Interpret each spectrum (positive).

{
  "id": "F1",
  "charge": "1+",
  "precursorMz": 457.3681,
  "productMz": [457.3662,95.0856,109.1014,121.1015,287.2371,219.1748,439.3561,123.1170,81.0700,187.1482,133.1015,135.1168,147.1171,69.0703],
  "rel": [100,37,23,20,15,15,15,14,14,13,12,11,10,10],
  "ann": ["C30H49O3+ (precursor)","C7H11+","C8H13+","C9H13+","C20H31O+","C15H23O+","C30H47O2+ (loss of H2O)","C9H15+","C6H9+","C14H19+","C10H13+","C10H15+","C11H15+","C5H9+"]
}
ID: Ion C30H49O3+, likely [M+H]+ of C30H48O3; structure open. RT = 461 s

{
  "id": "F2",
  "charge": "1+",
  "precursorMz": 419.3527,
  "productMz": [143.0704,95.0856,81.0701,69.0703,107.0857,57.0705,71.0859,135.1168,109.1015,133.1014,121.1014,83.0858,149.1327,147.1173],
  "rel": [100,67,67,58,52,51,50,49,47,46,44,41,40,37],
  "ann": ["","C7H11+","C6H9+","C5H9+","C8H11+","C4H9+","C5H11+","C10H15+","C8H13+","C10H13+","C9H13+","C6H11+","C11H17+","C11H15+"]
}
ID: Level 3: related to the [M+H]+ ion of Cholestan-3-One, CC(C)CCCC(C)C1CCC2C3CCC4CC(=O)CCC4(C)C3CCC12C, with +O2 (+31.9898 Da). So [M+H]+ of C27H46O3. Reads as two more oxygens. Treat the relationship as a lead only. RT = 461 s

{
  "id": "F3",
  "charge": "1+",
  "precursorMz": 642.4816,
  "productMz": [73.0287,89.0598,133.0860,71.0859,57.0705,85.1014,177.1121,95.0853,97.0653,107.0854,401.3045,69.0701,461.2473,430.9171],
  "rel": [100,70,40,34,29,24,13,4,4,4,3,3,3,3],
  "ann": ["C3H5O2+","C4H9O2+","C6H13O3+","C5H11+","C4H9+","C6H13+","C8H17O4+","C7H11+","","","","","",""]
}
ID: Ion C32H68NO11+, likely [M+NH4]+ of C32H64O11; structure open. RT = 464 s.
Chance of each structure for C32H64O11 [M+NH4]+: CCCCCCCCCCCCCOCCOCCOCCOCCOCCOCCOCCOCCOCCOC=O (in silico) (0.05); CCCCCCCCCCCCCC(=O)OCCOCCOCCOCCOCCOCCOCCOCCOCCO (0.04); CCCCCCCCCCCCOCCOCCOCCOCCOCCOCCOCCOCCOCCOC(C)=O (0.04); none of these (0.87)

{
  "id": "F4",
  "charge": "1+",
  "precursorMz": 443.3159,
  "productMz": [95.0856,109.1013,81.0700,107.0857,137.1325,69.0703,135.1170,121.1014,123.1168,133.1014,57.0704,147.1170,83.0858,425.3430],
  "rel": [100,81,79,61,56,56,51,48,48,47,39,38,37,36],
  "ann": ["C7H11+","C8H13+","C6H9+","C8H11+","C10H17+","C5H9+","C10H15+","C9H13+","C9H15+","C10H13+","C4H9+","C11H15+","C6H11+",""]
}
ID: Composition C28H43O4+; not identified further. RT = 466 s.
Chance of each structure for C28H42O4 [M+H]+: CC(=O)OC1CC2C3(C)CCCC(C)(C)C3CCC2(C)C2CCC3=C(C(=O)OC3C)C12C (in silico) (0.11); none of these (0.89)

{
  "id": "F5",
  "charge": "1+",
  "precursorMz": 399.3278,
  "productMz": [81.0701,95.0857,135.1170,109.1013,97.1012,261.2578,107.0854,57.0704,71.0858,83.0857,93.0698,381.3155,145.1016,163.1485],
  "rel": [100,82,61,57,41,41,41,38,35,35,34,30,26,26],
  "ann": ["C6H9+","C7H11+","C10H15+","C8H13+","C7H13+","C19H33+","C8H11+","C4H9+","C5H11+","C6H11+","C7H9+","C27H41O+ (loss of H2O)","C11H13+","C12H19+"]
}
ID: Composition C27H43O2+; not identified further. RT = 467 s

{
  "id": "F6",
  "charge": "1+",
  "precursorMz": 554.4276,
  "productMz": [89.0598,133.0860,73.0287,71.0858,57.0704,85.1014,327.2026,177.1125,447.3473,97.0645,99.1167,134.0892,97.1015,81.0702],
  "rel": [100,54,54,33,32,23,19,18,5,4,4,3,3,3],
  "ann": ["C4H9O2+","C6H13O3+","C3H5O2+","C5H11+","C4H9+","C6H13+","C14H31O8+","C8H17O4+","","","","","",""]
}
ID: Ion C28H60NO9+, likely [M+NH4]+ of C28H56O9; structure open. RT = 470 s.
Chance of each structure for C28H56O9 [M+NH4]+: CCCCCCCCCCCCCC(=O)OCCOCCOCCOCCOCCOCCOCCO (0.25); none of these (0.75)

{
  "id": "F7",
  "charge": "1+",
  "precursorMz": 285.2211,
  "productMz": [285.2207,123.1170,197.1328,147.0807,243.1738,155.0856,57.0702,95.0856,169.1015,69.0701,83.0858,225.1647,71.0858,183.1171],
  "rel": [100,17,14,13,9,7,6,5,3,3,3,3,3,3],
  "ann": ["C20H29O+ (precursor)","C9H15+","C15H17+ (loss of C5H12O)","C10H11O+","C17H23O+ (loss of C3H6)","C12H11+","C4H9+","C7H11+","C13H13+","C5H9+","C6H11+","C17H21+ (loss of C3H8O)","C5H11+","C14H15+"]
}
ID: Ion C20H29O+, likely [M+H]+ of C20H28O; structure open. Likely class: Prenol lipids. RT = 472 s.
Chance of each structure for C20H28O [M+H]+: 7-Dehydroabietanone, CC(C)c1ccc2c(c1)C(=O)CC1C(C)(C)CCCC21C (0.49); none of these (0.51)

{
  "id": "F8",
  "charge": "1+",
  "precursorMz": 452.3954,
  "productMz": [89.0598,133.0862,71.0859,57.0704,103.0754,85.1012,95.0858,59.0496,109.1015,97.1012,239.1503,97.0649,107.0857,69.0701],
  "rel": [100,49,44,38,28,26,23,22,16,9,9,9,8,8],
  "ann": ["","","C5H11+","C4H9+","C5H11O2+","C6H13+","C7H11+","C3H7O+","C8H13+","C7H13+","","C6H9O+","C8H11+","C5H9+"]
}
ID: Ion C24H54NO6+, likely [M+NH4]+ of C24H50O6; structure open. Likely class: Organooxygen compounds. RT = 477 s.
Chance of each structure for C24H50O6 [M+NH4]+: CCCCCCCCCCCCCCOCCOCCOCCOCCOCCO (0.54); none of these (0.46)

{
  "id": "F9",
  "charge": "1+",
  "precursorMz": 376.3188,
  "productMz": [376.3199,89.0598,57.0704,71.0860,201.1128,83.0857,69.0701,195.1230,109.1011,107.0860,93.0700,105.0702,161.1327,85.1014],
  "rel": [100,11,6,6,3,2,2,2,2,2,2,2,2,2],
  "ann": ["C22H43NNaO2+ (precursor)","","C4H9+","C5H11+","","C6H11+","C5H9+","","C8H13+","C8H11+","C7H9+","C8H9+","C12H17+","C6H13+"]
}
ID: Composition C22H43NNaO2+; not identified further. Another ion of the same compound would help confirm this. RT = 477 s

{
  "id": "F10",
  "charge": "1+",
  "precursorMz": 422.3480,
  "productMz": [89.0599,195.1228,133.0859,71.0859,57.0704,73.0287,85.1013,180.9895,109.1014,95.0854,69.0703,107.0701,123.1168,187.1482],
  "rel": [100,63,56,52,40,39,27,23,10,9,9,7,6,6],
  "ann": ["","C8H19O5+","","C5H11+","C4H9+","C3H5O2+","C6H13+","","C8H13+","C7H11+","C5H9+","C4H11O3+","C9H15+","C14H19+"]
}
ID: Ion C22H48NO6+, likely [M+NH4]+ of C22H44O6; structure open. Likely class: Carboxylic acids and derivatives. RT = 480 s.
Chance of each structure for C22H44O6 [M+NH4]+: CCCCCCCCCCCCCOCCOCCOCCOCCOC=O (in silico) (0.20); none of these (0.80)

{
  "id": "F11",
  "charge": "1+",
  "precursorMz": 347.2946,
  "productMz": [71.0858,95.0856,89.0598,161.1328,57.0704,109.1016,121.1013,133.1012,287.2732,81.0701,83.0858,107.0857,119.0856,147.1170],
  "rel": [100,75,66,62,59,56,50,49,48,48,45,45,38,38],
  "ann": ["C5H11+","C7H11+","","C12H17+","C4H9+","C8H13+","C9H13+","C10H13+","C21H35+ (loss of C2H4O2)","C6H9+","C6H11+","C8H11+","C9H11+","C11H15+"]
}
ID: Composition C23H39O2+; not identified further. RT = 480 s

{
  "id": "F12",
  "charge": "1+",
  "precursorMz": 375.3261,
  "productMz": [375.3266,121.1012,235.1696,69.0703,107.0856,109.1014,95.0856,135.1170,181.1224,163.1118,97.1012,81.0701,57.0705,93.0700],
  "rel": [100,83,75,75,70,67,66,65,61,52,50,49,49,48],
  "ann": ["C25H43O2+ (precursor)","C9H13+","C15H23O2+","C5H9+","C8H11+","C8H13+","C7H11+","C10H15+","C11H17O2+","C11H15O+","C7H13+","C6H9+","C4H9+","C7H9+"]
}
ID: Precursor ion composition C25H43O2+; no structure assigned. RT = 488 s

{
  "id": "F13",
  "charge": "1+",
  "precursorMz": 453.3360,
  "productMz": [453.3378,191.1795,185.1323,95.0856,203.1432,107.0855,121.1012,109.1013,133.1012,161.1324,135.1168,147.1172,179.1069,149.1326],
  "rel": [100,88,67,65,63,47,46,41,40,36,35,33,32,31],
  "ann": ["C30H45O3+ (precursor)","C14H23+","C14H17+","C7H11+","C14H19O+","C8H11+","C9H13+","C8H13+","C10H13+","C12H17+","C10H15+","C11H15+","","C11H17+"]
}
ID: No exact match. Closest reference: Trametenolic acid, CC(C)=CCCC(C(=O)O)C1CCC2(C)C3=C(CCC12C)C1(C)CCC(O)C(C)(C)C1CC3 ([M+H-H2O]+ 439.3571), shifted by +13.9793 (+O -H2). Ion formula C30H45O3+. The scaffold is a hypothesis. RT = 495 s

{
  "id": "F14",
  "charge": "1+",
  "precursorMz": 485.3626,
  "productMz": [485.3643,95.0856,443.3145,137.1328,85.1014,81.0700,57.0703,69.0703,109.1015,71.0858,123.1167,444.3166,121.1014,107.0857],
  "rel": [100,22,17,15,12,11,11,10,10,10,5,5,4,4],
  "ann": ["C31H49O4+ (precursor)","C7H11+","C28H43O4+ (loss of C3H6)","C10H17+","C6H13+","C6H9+","C4H9+","C5H9+","C8H13+","C5H11+","C9H15+","","C9H13+","C8H11+"]
}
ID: Composition C31H49O4+; not identified further. RT = 496 s

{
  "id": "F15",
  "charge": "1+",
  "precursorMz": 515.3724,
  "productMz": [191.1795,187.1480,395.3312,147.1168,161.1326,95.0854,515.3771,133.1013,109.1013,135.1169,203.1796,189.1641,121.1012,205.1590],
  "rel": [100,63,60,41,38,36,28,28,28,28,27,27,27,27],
  "ann": ["C14H23+","C14H19+","C28H43O+","C11H15+","C12H17+","C7H11+","C32H51O5+ (precursor)","C10H13+","C8H13+","C10H15+","C15H23+","C14H21+","C9H13+","C14H21O+"]
}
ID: Composition C32H51O5+; not identified further. RT = 515 s

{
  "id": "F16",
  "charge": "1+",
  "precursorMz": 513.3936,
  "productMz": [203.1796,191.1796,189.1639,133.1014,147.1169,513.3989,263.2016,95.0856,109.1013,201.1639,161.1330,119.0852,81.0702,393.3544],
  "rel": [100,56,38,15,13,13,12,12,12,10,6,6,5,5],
  "ann": ["C15H23+","C14H23+","C14H21+","C10H13+","C11H15+","C33H53O4+ (precursor)","C17H27O2+","C7H11+","C8H13+","C15H21+","C12H17+","C9H11+","C6H9+",""]
}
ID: Composition C33H53O4+; not identified further. Likely class: Prenol lipids. RT = 524 s

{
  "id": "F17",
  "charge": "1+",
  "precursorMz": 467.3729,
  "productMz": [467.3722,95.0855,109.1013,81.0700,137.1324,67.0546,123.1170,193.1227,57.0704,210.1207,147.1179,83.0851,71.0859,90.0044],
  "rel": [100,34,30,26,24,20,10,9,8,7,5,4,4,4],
  "ann": ["C28H51O5+ (precursor)","C7H11+","C8H13+","C6H9+","C10H17+","C5H7+","C9H15+","C12H17O2+","C4H9+","","C11H15+","C6H11+","C5H11+",""]
}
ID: Best ion formula, uncertain: C28H51O5+. RT = 528 s

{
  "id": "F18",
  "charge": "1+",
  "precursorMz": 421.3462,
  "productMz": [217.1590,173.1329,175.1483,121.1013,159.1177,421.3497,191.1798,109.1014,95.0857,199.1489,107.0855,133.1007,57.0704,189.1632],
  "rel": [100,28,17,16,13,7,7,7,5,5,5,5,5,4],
  "ann": ["C15H21O+","C13H17+","C13H19+","C9H13+","C12H15+","C30H45O+ (precursor)","C14H23+","C8H13+","C7H11+","C15H19+","C8H11+","C10H13+","C4H9+","C14H21+"]
}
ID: Composition C30H45O+; not identified further. Likely class: Prenol lipids. RT = 562 s

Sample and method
MS platform: Q Exactive
Run type: blank
Method: C18 RP-UHPLC Q Exactive positive
Data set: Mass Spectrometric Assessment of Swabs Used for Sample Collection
